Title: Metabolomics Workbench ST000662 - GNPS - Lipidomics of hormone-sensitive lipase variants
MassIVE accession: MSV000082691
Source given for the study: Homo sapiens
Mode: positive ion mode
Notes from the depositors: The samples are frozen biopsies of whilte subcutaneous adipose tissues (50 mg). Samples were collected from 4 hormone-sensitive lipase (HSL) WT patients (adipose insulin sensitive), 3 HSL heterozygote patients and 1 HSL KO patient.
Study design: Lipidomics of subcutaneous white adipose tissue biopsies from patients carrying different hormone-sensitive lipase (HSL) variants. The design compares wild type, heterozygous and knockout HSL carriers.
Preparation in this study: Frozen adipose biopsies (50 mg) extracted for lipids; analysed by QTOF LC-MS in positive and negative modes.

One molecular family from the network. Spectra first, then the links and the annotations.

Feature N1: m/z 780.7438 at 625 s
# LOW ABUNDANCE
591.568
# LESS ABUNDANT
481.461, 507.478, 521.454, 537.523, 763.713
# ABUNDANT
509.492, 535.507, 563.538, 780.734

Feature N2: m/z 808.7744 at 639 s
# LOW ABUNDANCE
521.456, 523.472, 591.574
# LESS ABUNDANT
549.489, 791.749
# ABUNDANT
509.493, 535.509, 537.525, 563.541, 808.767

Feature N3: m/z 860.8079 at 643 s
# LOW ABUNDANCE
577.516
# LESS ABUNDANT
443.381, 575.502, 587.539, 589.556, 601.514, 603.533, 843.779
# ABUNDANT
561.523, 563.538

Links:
N2 - N1: 28.031 (+C2H4)
N3 - N2: 52.034 (+C4H4)

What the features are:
N2: [M+NH4]+ of C51H98O5. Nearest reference: TG O-48:1; the fit is partial. (ether triacylglycerol)
N1: Ion C49H98NO5+, likely [M+NH4]+ of C49H94O5; structure open. Class: Glycerolipids.
N3: Ion C55H106NO5+, likely [M+NH4]+ of C55H102O5; structure open. Class: Glycerolipids. (p = 0.96)
